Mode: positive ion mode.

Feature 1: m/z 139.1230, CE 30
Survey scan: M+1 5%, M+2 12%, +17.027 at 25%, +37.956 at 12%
56.050 ... 17.5 (C3H6N+ (C5H9N lost)); 57.071 ... 8.2 (C4H9+ (C4H6N2 lost)); 58.066 ... 100.0 (C3H8N+ (C5H7N lost)); 70.066 ... 8.5 (C4H8N+ (C4H7N lost)); 72.082 ... 38.8 (C4H10N+ (C4H5N lost)); 84.081 ... 24.5 (C5H10N+ (C3H5N lost)); 86.097 ... 4.6 (C5H12N+ (C3H3N lost)); 139.123 ... 14.1 (C8H15N2+ (precursor))
The ion is C8H15N2+. Retention time: 435 s.

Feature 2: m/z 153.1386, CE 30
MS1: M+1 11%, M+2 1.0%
57.071 ... 8.6 (C4H9+ (C5H8N2 lost)); 58.066 ... 79.0 (C3H8N+ (C6H9N lost)); 70.066 ... 8.4 (C4H8N+ (C5H9N lost)); 71.086 ... 100.0 (C5H11+ (C4H6N2 lost)); 72.081 ... 31.1 (C4H10N+ (C5H7N lost)); 84.081 ... 7.1 (C5H10N+ (C4H7N lost)); 86.097 ... 30.1 (C5H12N+ (C4H5N lost)); 96.081 ... 8.3 (C6H10N+ (C3H7N lost)); 98.097 ... 9.7 (C6H12N+ (C3H5N lost)); 138.128 ... 8.4; 153.139 ... 57.7 (C9H17N2+ (precursor))
The ion is C9H17N2+. Retention time: 459 s.

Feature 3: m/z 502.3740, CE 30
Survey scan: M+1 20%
59.061 ... 95.3; 71.086 ... 38.8 (C5H11+); 89.060 ... 100.0; 133.086 ... 62.4; 178.785 ... 37.1; 313.354 ... 41.8
Likely formula C27H48O7 ([M+NH4]+, ion C27H52NO7+). Retention time: 444 s.
Structure candidates for C27H48O7 [M+NH4]+, most likely first: 0.50 CCCCCCCCCc1ccc(OCCOCCOCCOCCOCCOCCO)cc1; 0.07 CCCCCCC(C)(C)c1ccc(OCCOCCOCCOCCOCCOCCO)cc1; 0.43 something else

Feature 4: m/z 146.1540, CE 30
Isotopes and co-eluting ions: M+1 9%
58.066 ... 23.4 (C3H8N+ (C5H12O lost)); 60.082 ... 4.3 (C3H10N+ (C5H10O lost)); 61.029 ... 3.3; 62.061 ... 5.0 (C2H8NO+ (C6H12 lost)); 72.082 ... 2.8 (C4H10N+ (C4H10O lost)); 86.097 ... 52.4 (C5H12N+ (C3H8O lost)); 87.081 ... 6.7 (C5H11O+ (C3H9N lost)); 88.113 ... 8.3 (C5H14N+ (C3H6O lost)); 100.113 ... 20.4 (C6H14N+ (C2H6O lost)); 102.092 ... 6.6 (C5H12NO+ (C3H8 lost)); 102.128 ... 21.6 (C6H16N+ (C2H4O lost)); 104.107 ... 58.4 (C5H14NO+ (C3H6 lost)); 105.111 ... 3.4; 146.154 ... 100.0 (C8H20NO+ (precursor))
The ion is C8H20NO+. Likely class: Organonitrogen compounds. Retention time: 444 s.

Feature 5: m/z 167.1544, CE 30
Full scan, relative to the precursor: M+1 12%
70.066 ... 20.5 (C4H8N+ (C6H11N lost)); 71.086 ... 100.0 (C5H11+ (C5H8N2 lost)); 72.082 ... 87.0 (C4H10N+ (C6H9N lost)); 83.086 ... 16.8 (C6H11+ (C4H8N2 lost)); 84.081 ... 29.2 (C5H10N+ (C5H9N lost)); 86.097 ... 95.1 (C5H12N+ (C5H7N lost)); 98.097 ... 16.2 (C6H12N+ (C4H7N lost)); 99.092 ... 15.9 (C5H11N2+ (C5H8 lost)); 100.113 ... 90.0 (C6H14N+ (C4H5N lost)); 110.097 ... 14.3 (C7H12N+ (C3H7N lost)); 111.092 ... 46.8 (C6H11N2+ (C4H8 lost)); 123.117 ... 45.3 (C9H15+ (CH4N2 lost)); 141.127 ... 52.0; 167.154 ... 41.7 (C10H19N2+ (precursor))
The ion is C10H19N2+. Retention time: 451 s.

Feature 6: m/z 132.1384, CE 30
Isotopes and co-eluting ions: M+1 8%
58.066 ... 5.8 (C3H8N+ (C4H10O lost)); 72.081 ... 31.9 (C4H10N+ (C3H8O lost)); 86.097 ... 50.3 (C5H12N+ (C2H6O lost)); 87.100 ... 3.1; 90.092 ... 51.4 (C4H12NO+ (C3H6 lost)); 91.095 ... 2.4; 100.112 ... 6.1 (C6H14N+ (CH4O lost)); 114.128 ... 3.7 (C7H16N+ (H2O lost)); 115.136 ... 4.7; 130.159 ... 2.2; 132.138 ... 100.0 (C7H18NO+ (precursor))
The ion is C7H18NO+. Likely class: Organonitrogen compounds. Retention time: 463 s.

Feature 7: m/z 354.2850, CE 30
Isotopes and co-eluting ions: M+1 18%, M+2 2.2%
57.071 ... 7.2 (C4H9+); 59.050 ... 17.2 (C3H7O+); 87.045 ... 11.5 (C4H7O2+); 88.113 ... 11.3; 92.075 ... 6.4; 103.076 ... 100.0 (C5H11O2+); 128.954 ... 8.0; 192.059 ... 5.8; 270.008 ... 4.9; 280.279 ... 5.3; 296.673 ... 5.7
Likely formula C17H36O6 ([M+NH4]+, ion C17H40NO6+). Likely class: Organooxygen compounds. Retention time: 444 s.
Structure candidates for C17H36O6 [M+NH4]+, most likely first: 0.40 CCCCOCCOCCOCOCCOCCOCCCC; 0.60 something else

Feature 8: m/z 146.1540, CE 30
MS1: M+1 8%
58.066 ... 27.2 (C3H8N+ (C5H12O lost)); 60.082 ... 4.9 (C3H10N+ (C5H10O lost)); 61.029 ... 4.1; 62.061 ... 6.3 (C2H8NO+ (C6H12 lost)); 86.097 ... 53.0 (C5H12N+ (C3H8O lost)); 87.081 ... 5.6 (C5H11O+ (C3H9N lost)); 88.113 ... 9.7 (C5H14N+ (C3H6O lost)); 100.113 ... 21.6 (C6H14N+ (C2H6O lost)); 102.092 ... 8.3 (C5H12NO+ (C3H8 lost)); 102.128 ... 25.1 (C6H16N+ (C2H4O lost)); 103.131 ... 3.5; 104.107 ... 69.4 (C5H14NO+ (C3H6 lost)); 105.111 ... 3.8; 146.154 ... 100.0 (C8H20NO+ (precursor))
The ion is C8H20NO+. Likely class: Organonitrogen compounds. Retention time: 431 s.

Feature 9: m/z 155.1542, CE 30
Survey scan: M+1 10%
57.071 ... 2.1 (C4H9+ (C5H10N2 lost)); 58.066 ... 24.0 (C3H8N+ (C6H11N lost)); 70.066 ... 4.6 (C4H8N+ (C5H11N lost)); 71.086 ... 31.2 (C5H11+ (C4H8N2 lost)); 72.082 ... 10.0 (C4H10N+ (C5H9N lost)); 72.090 ... 1.6; 84.081 ... 2.3 (C5H10N+ (C4H9N lost)); 86.097 ... 8.9 (C5H12N+ (C4H7N lost)); 96.081 ... 8.0 (C6H10N+ (C3H9N lost)); 98.097 ... 3.2 (C6H12N+ (C3H7N lost)); 138.128 ... 2.2 (C9H16N+ (NH3 lost)); 153.139 ... 15.8; 155.154 ... 100.0 (C9H19N2+ (precursor))
The ion is C9H19N2+. Retention time: 436 s.

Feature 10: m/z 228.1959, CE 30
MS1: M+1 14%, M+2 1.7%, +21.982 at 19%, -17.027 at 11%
58.066 ... 39.8 (C3H8N+); 67.055 ... 26.1 (C5H7+); 69.071 ... 17.3 (C5H9+); 81.070 ... 40.4 (C6H9+); 83.086 ... 42.4 (C6H11+); 93.071 ... 16.7 (C7H9+); 95.086 ... 100.0 (C7H11+); 97.102 ... 30.7 (C7H13+); 102.128 ... 17.6 (C6H16N+); 109.101 ... 60.8 (C8H13+); 111.081 ... 15.9 (C7H11O+); 133.101 ... 18.6 (C10H13+ (C3H13NO2 lost)); 175.148 ... 47.7 (C13H19+ (2 H2O + NH3 lost)); 193.158 ... 23.3
The ion is C13H26NO2+. Likely class: Fatty Acyls. Retention time: 455 s.

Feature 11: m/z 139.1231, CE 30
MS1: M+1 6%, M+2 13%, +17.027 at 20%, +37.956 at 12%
56.050 ... 17.4 (C3H6N+ (C5H9N lost)); 57.071 ... 8.1 (C4H9+ (C4H6N2 lost)); 58.066 ... 100.0 (C3H8N+ (C5H7N lost)); 70.066 ... 8.3 (C4H8N+ (C4H7N lost)); 72.082 ... 36.1 (C4H10N+ (C4H5N lost)); 84.081 ... 21.8 (C5H10N+ (C3H5N lost)); 86.097 ... 4.2 (C5H12N+ (C3H3N lost)); 139.123 ... 11.0 (C8H15N2+ (precursor))
The ion is C8H15N2+. Retention time: 460 s.

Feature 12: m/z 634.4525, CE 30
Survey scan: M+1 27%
71.086 ... 37.7 (C5H11+); 79.083 ... 26.4; 89.060 ... 100.0 (C4H9O2+); 121.832 ... 22.2; 133.086 ... 41.7 (C6H13O3+); 139.901 ... 26.6; 160.077 ... 22.5 (C10H10NO+); 165.208 ... 27.7; 298.759 ... 25.1; 314.816 ... 22.2; 400.677 ... 24.8
The ion is C33H64NO10+. Retention time: 426 s.

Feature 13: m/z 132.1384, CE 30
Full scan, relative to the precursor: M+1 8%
58.066 ... 6.1 (C3H8N+ (C4H10O lost)); 72.082 ... 31.4 (C4H10N+ (C3H8O lost)); 86.097 ... 50.6 (C5H12N+ (C2H6O lost)); 87.100 ... 2.7; 88.113 ... 2.4 (C5H14N+ (C2H4O lost)); 90.092 ... 51.1 (C4H12NO+ (C3H6 lost)); 91.095 ... 2.5; 100.112 ... 6.0 (C6H14N+ (CH4O lost)); 114.128 ... 3.9 (C7H16N+ (H2O lost)); 115.136 ... 5.1; 130.159 ... 2.4; 132.138 ... 100.0 (C7H18NO+ (precursor))
The ion is C7H18NO+. Likely class: Organonitrogen compounds. Retention time: 453 s.

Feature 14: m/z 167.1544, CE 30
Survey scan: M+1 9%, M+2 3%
70.066 ... 19.5 (C4H8N+ (C6H11N lost)); 71.086 ... 98.4 (C5H11+ (C5H8N2 lost)); 72.082 ... 89.2 (C4H10N+ (C6H9N lost)); 83.086 ... 18.3 (C6H11+ (C4H8N2 lost)); 84.081 ... 25.2 (C5H10N+ (C5H9N lost)); 86.097 ... 100.0 (C5H12N+ (C5H7N lost)); 98.097 ... 16.0 (C6H12N+ (C4H7N lost)); 99.092 ... 13.9 (C5H11N2+ (C5H8 lost)); 100.113 ... 83.2 (C6H14N+ (C4H5N lost)); 110.097 ... 13.9 (C7H12N+ (C3H7N lost)); 111.092 ... 50.5 (C6H11N2+ (C4H8 lost)); 123.117 ... 45.1 (C9H15+ (CH4N2 lost)); 141.127 ... 42.6; 167.154 ... 37.3 (C10H19N2+ (precursor))
The ion is C10H19N2+. Retention time: 423 s.

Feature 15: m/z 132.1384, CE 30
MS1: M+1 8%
58.066 ... 6.2 (C3H8N+ (C4H10O lost)); 72.082 ... 32.3 (C4H10N+ (C3H8O lost)); 86.097 ... 50.4 (C5H12N+ (C2H6O lost)); 87.100 ... 3.1; 88.113 ... 2.6 (C5H14N+ (C2H4O lost)); 90.092 ... 51.5 (C4H12NO+ (C3H6 lost)); 91.095 ... 2.7; 100.113 ... 6.1 (C6H14N+ (CH4O lost)); 114.128 ... 4.0 (C7H16N+ (H2O lost)); 115.136 ... 4.4; 130.159 ... 3.0; 132.138 ... 100.0 (C7H18NO+ (precursor))
The ion is C7H18NO+. Likely class: Organonitrogen compounds. Retention time: 431 s.

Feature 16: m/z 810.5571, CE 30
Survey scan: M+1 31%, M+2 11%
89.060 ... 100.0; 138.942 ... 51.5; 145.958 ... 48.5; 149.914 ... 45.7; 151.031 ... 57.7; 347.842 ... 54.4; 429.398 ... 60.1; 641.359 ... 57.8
Unassigned. Retention time: 458 s.

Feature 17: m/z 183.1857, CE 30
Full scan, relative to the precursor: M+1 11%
57.071 ... 2.3 (C4H9+); 69.071 ... 2.6 (C5H9+); 71.086 ... 20.8 (C5H11+); 84.081 ... 5.6 (C5H10N+ (C6H13N lost)); 86.097 ... 19.8 (C5H12N+ (C6H11N lost)); 98.097 ... 3.9 (C6H12N+ (C5H11N lost)); 98.976 ... 5.4; 100.112 ... 20.5 (C6H14N+ (C5H9N lost)); 113.108 ... 3.8 (C6H13N2+ (C5H10 lost)); 116.986 ... 2.6; 124.112 ... 5.0 (C8H14N+ (C3H9N lost)); 125.107 ... 4.4 (C7H13N2+ (C4H10 lost)); 181.169 ... 3.2; 183.185 ... 100.0 (C11H23N2+ (precursor))
The ion is C11H23N2+. Retention time: 447 s.

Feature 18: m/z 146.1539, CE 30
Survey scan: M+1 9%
58.066 ... 26.7 (C3H8N+ (C5H12O lost)); 60.082 ... 3.6 (C3H10N+ (C5H10O lost)); 61.029 ... 4.7; 62.061 ... 6.5 (C2H8NO+ (C6H12 lost)); 86.097 ... 56.0 (C5H12N+ (C3H8O lost)); 87.081 ... 5.8 (C5H11O+ (C3H9N lost)); 88.113 ... 11.0 (C5H14N+ (C3H6O lost)); 100.113 ... 25.0 (C6H14N+ (C2H6O lost)); 102.092 ... 8.6 (C5H12NO+ (C3H8 lost)); 102.128 ... 23.6 (C6H16N+ (C2H4O lost)); 103.131 ... 4.4; 104.107 ... 70.2 (C5H14NO+ (C3H6 lost)); 105.111 ... 3.9; 146.154 ... 100.0 (C8H20NO+ (precursor))
The ion is C8H20NO+. Likely class: Organonitrogen compounds. Retention time: 456 s.

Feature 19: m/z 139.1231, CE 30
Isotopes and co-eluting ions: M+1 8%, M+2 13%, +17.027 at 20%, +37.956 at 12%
56.050 ... 16.1 (C3H6N+ (C5H9N lost)); 57.071 ... 7.2 (C4H9+ (C4H6N2 lost)); 58.066 ... 100.0 (C3H8N+ (C5H7N lost)); 70.066 ... 8.4 (C4H8N+ (C4H7N lost)); 72.082 ... 38.9 (C4H10N+ (C4H5N lost)); 84.081 ... 24.1 (C5H10N+ (C3H5N lost)); 139.123 ... 13.0 (C8H15N2+ (precursor))
The ion is C8H15N2+. Retention time: 422 s.

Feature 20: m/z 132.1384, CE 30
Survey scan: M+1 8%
58.066 ... 6.0 (C3H8N+ (C4H10O lost)); 72.082 ... 32.8 (C4H10N+ (C3H8O lost)); 86.097 ... 50.3 (C5H12N+ (C2H6O lost)); 87.100 ... 2.7; 88.113 ... 2.9 (C5H14N+ (C2H4O lost)); 90.092 ... 50.3 (C4H12NO+ (C3H6 lost)); 91.095 ... 2.5; 100.113 ... 5.5 (C6H14N+ (CH4O lost)); 114.128 ... 4.1 (C7H16N+ (H2O lost)); 115.136 ... 4.9; 130.159 ... 2.6; 132.138 ... 100.0 (C7H18NO+ (precursor))
The ion is C7H18NO+. Likely class: Organonitrogen compounds. Retention time: 442 s.

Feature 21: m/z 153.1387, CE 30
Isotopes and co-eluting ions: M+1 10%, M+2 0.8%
57.071 ... 7.7 (C4H9+ (C5H8N2 lost)); 58.066 ... 78.1 (C3H8N+ (C6H9N lost)); 70.066 ... 8.5 (C4H8N+ (C5H9N lost)); 71.086 ... 100.0 (C5H11+ (C4H6N2 lost)); 72.081 ... 30.9 (C4H10N+ (C5H7N lost)); 84.081 ... 7.7 (C5H10N+ (C4H7N lost)); 86.097 ... 29.7 (C5H12N+ (C4H5N lost)); 96.081 ... 9.7 (C6H10N+ (C3H7N lost)); 98.097 ... 10.0 (C6H12N+ (C3H5N lost)); 138.128 ... 8.0; 153.139 ... 60.7 (C9H17N2+ (precursor))
The ion is C9H17N2+. Retention time: 446 s.

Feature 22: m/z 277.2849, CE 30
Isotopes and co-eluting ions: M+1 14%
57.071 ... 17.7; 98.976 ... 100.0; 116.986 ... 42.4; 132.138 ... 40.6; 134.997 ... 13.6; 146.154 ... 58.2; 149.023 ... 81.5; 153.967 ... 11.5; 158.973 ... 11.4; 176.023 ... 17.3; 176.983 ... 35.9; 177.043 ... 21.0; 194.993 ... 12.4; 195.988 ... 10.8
Unknown. Retention time: 453 s.

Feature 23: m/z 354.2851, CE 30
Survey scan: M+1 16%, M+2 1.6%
57.071 ... 9.0 (C4H9+); 59.050 ... 22.3 (C3H7O+); 59.061 ... 5.9; 69.070 ... 6.7 (C5H9+); 83.086 ... 8.9 (C6H11+); 87.045 ... 9.2 (C4H7O2+); 88.113 ... 7.9; 97.102 ... 6.0 (C7H13+); 101.096 ... 8.5 (C6H13O+); 103.076 ... 100.0 (C5H11O2+); 104.079 ... 7.0; 113.981 ... 6.0; 119.071 ... 7.8 (C5H11O3+); 128.953 ... 8.3
Likely formula C17H36O6 ([M+NH4]+, ion C17H40NO6+). Likely class: Organooxygen compounds. Retention time: 431 s.
Structure candidates for C17H36O6 [M+NH4]+, most likely first: 0.39 CCCCOCCOCCOCOCCOCCOCCCC; 0.61 something else

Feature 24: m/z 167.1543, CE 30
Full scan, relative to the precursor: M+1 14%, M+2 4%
55.055 ... 13.1 (C4H7+); 70.066 ... 13.6 (C4H8N+ (C6H11N lost)); 71.086 ... 96.1 (C5H11+ (C5H8N2 lost)); 72.082 ... 78.6 (C4H10N+ (C6H9N lost)); 83.086 ... 14.7 (C6H11+ (C4H8N2 lost)); 84.081 ... 25.4 (C5H10N+ (C5H9N lost)); 86.097 ... 100.0 (C5H12N+ (C5H7N lost)); 99.092 ... 12.8 (C5H11N2+ (C5H8 lost)); 100.112 ... 83.2 (C6H14N+ (C4H5N lost)); 110.097 ... 14.7 (C7H12N+ (C3H7N lost)); 111.092 ... 41.3 (C6H11N2+ (C4H8 lost)); 123.117 ... 40.4 (C9H15+ (CH4N2 lost)); 141.127 ... 48.9; 167.154 ... 34.5 (C10H19N2+ (precursor))
The ion is C10H19N2+. Retention time: 465 s.

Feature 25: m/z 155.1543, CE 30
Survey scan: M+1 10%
57.071 ... 2.8 (C4H9+ (C5H10N2 lost)); 58.066 ... 25.1 (C3H8N+ (C6H11N lost)); 70.066 ... 4.3 (C4H8N+ (C5H11N lost)); 71.086 ... 32.9 (C5H11+ (C4H8N2 lost)); 72.082 ... 11.1 (C4H10N+ (C5H9N lost)); 72.090 ... 1.9; 84.081 ... 2.3 (C5H10N+ (C4H9N lost)); 86.097 ... 10.3 (C5H12N+ (C4H7N lost)); 96.081 ... 7.8 (C6H10N+ (C3H9N lost)); 98.097 ... 3.5 (C6H12N+ (C3H7N lost)); 138.128 ... 2.5 (C9H16N+ (NH3 lost)); 153.139 ... 15.8; 155.154 ... 100.0 (C9H19N2+ (precursor))
The ion is C9H19N2+. Retention time: 425 s.

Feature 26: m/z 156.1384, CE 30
57.071 ... 8.2 (C4H9+ (C5H9NO lost)); 58.066 ... 85.3 (C3H8N+ (C6H10O lost)); 70.066 ... 14.5 (C4H8N+ (C5H10O lost)); 71.086 ... 100.0 (C5H11+ (C4H7NO lost)); 72.082 ... 32.0 (C4H10N+ (C5H8O lost)); 72.090 ... 5.8; 84.081 ... 8.4 (C5H10N+ (C4H8O lost)); 86.097 ... 33.4 (C5H12N+ (C4H6O lost)); 96.081 ... 24.6 (C6H10N+ (C3H8O lost)); 98.097 ... 10.7 (C6H12N+ (C3H6O lost)); 138.128 ... 7.0 (C9H16N+ (H2O lost)); 153.139 ... 24.5; 154.142 ... 5.1; 156.138 ... 11.8 (C9H18NO+ (precursor))
Likely formula C9H17NO ([M+H]+, ion C9H18NO+). Retention time: 446 s.

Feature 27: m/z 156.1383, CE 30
57.071 ... 8.7 (C4H9+ (C5H9NO lost)); 58.066 ... 83.3 (C3H8N+ (C6H10O lost)); 70.066 ... 14.7 (C4H8N+ (C5H10O lost)); 71.086 ... 100.0 (C5H11+ (C4H7NO lost)); 72.082 ... 31.2 (C4H10N+ (C5H8O lost)); 72.090 ... 6.0; 84.081 ... 7.4 (C5H10N+ (C4H8O lost)); 86.097 ... 32.0 (C5H12N+ (C4H6O lost)); 96.081 ... 25.8 (C6H10N+ (C3H8O lost)); 98.097 ... 10.3 (C6H12N+ (C3H6O lost)); 138.128 ... 6.3 (C9H16N+ (H2O lost)); 153.139 ... 24.0; 154.142 ... 4.6; 156.138 ... 11.3 (C9H18NO+ (precursor))
Likely formula C9H17NO ([M+H]+, ion C9H18NO+). Retention time: 459 s.

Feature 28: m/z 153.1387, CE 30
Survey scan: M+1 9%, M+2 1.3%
56.050 ... 4.1 (C3H6N+ (C6H11N lost)); 57.071 ... 7.5 (C4H9+ (C5H8N2 lost)); 58.066 ... 79.8 (C3H8N+ (C6H9N lost)); 70.066 ... 8.6 (C4H8N+ (C5H9N lost)); 71.086 ... 100.0 (C5H11+ (C4H6N2 lost)); 72.082 ... 32.2 (C4H10N+ (C5H7N lost)); 84.081 ... 7.3 (C5H10N+ (C4H7N lost)); 86.097 ... 31.0 (C5H12N+ (C4H5N lost)); 96.081 ... 9.0 (C6H10N+ (C3H7N lost)); 98.097 ... 9.9 (C6H12N+ (C3H5N lost)); 138.128 ... 8.6; 153.139 ... 66.1 (C9H17N2+ (precursor))
The ion is C9H17N2+. Retention time: 431 s.

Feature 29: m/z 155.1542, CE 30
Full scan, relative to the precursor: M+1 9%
56.050 ... 1.3 (C3H6N+ (C6H13N lost)); 57.071 ... 2.2 (C4H9+ (C5H10N2 lost)); 58.066 ... 24.8 (C3H8N+ (C6H11N lost)); 70.066 ... 4.3 (C4H8N+ (C5H11N lost)); 71.086 ... 31.0 (C5H11+ (C4H8N2 lost)); 72.081 ... 10.2 (C4H10N+ (C5H9N lost)); 72.090 ... 1.9; 84.081 ... 2.2 (C5H10N+ (C4H9N lost)); 86.097 ... 8.9 (C5H12N+ (C4H7N lost)); 96.081 ... 7.8 (C6H10N+ (C3H9N lost)); 98.097 ... 3.1 (C6H12N+ (C3H7N lost)); 138.128 ... 2.6 (C9H16N+ (NH3 lost)); 153.139 ... 14.9; 155.154 ... 100.0 (C9H19N2+ (precursor))
The ion is C9H19N2+. Retention time: 458 s.

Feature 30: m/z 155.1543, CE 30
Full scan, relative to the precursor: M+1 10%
57.071 ... 2.1 (C4H9+ (C5H10N2 lost)); 58.066 ... 24.8 (C3H8N+ (C6H11N lost)); 70.066 ... 3.9 (C4H8N+ (C5H11N lost)); 71.086 ... 31.0 (C5H11+ (C4H8N2 lost)); 72.082 ... 9.1 (C4H10N+ (C5H9N lost)); 72.090 ... 1.8; 84.081 ... 2.3 (C5H10N+ (C4H9N lost)); 86.097 ... 9.2 (C5H12N+ (C4H7N lost)); 96.081 ... 6.8 (C6H10N+ (C3H9N lost)); 98.097 ... 3.1 (C6H12N+ (C3H7N lost)); 138.128 ... 2.6 (C9H16N+ (NH3 lost)); 153.139 ... 15.9; 155.154 ... 100.0 (C9H19N2+ (precursor))
The ion is C9H19N2+. Retention time: 447 s.

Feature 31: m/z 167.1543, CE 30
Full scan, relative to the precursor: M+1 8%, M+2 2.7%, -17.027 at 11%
70.066 ... 17.4 (C4H8N+ (C6H11N lost)); 71.086 ... 100.0 (C5H11+ (C5H8N2 lost)); 72.082 ... 79.9 (C4H10N+ (C6H9N lost)); 83.086 ... 14.6 (C6H11+ (C4H8N2 lost)); 84.081 ... 23.4 (C5H10N+ (C5H9N lost)); 86.097 ... 98.0 (C5H12N+ (C5H7N lost)); 98.097 ... 14.9 (C6H12N+ (C4H7N lost)); 99.092 ... 12.6 (C5H11N2+ (C5H8 lost)); 100.112 ... 82.5 (C6H14N+ (C4H5N lost)); 110.097 ... 14.9 (C7H12N+ (C3H7N lost)); 111.092 ... 40.8 (C6H11N2+ (C4H8 lost)); 123.117 ... 37.3 (C9H15+ (CH4N2 lost)); 141.127 ... 41.4; 167.154 ... 36.5 (C10H19N2+ (precursor))
The ion is C10H19N2+. Retention time: 435 s.

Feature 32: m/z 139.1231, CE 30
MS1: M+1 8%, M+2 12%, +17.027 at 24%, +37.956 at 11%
56.050 ... 17.4 (C3H6N+ (C5H9N lost)); 57.071 ... 7.5 (C4H9+ (C4H6N2 lost)); 58.066 ... 100.0 (C3H8N+ (C5H7N lost)); 70.066 ... 8.2 (C4H8N+ (C4H7N lost)); 72.082 ... 37.3 (C4H10N+ (C4H5N lost)); 84.081 ... 21.3 (C5H10N+ (C3H5N lost)); 139.123 ... 12.8 (C8H15N2+ (precursor))
The ion is C8H15N2+. Retention time: 448 s.

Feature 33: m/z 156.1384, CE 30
57.071 ... 8.8 (C4H9+ (C5H9NO lost)); 58.066 ... 80.4 (C3H8N+ (C6H10O lost)); 70.066 ... 14.4 (C4H8N+ (C5H10O lost)); 71.086 ... 100.0 (C5H11+ (C4H7NO lost)); 72.082 ... 34.7 (C4H10N+ (C5H8O lost)); 72.090 ... 6.4; 84.081 ... 6.1 (C5H10N+ (C4H8O lost)); 86.097 ... 31.2 (C5H12N+ (C4H6O lost)); 96.081 ... 24.8 (C6H10N+ (C3H8O lost)); 98.097 ... 12.3 (C6H12N+ (C3H6O lost)); 138.128 ... 6.2 (C9H16N+ (H2O lost)); 153.139 ... 27.5; 154.142 ... 6.9; 156.138 ... 12.3 (C9H18NO+ (precursor))
Likely formula C9H17NO ([M+H]+, ion C9H18NO+). Retention time: 433 s.

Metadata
Sample origin: Homo sapiens
Acquired on: Thermo Q Exactive Orbitrap
Material: cultured cells
Genotype: IFITM3 overexpression
Strain: K562
Run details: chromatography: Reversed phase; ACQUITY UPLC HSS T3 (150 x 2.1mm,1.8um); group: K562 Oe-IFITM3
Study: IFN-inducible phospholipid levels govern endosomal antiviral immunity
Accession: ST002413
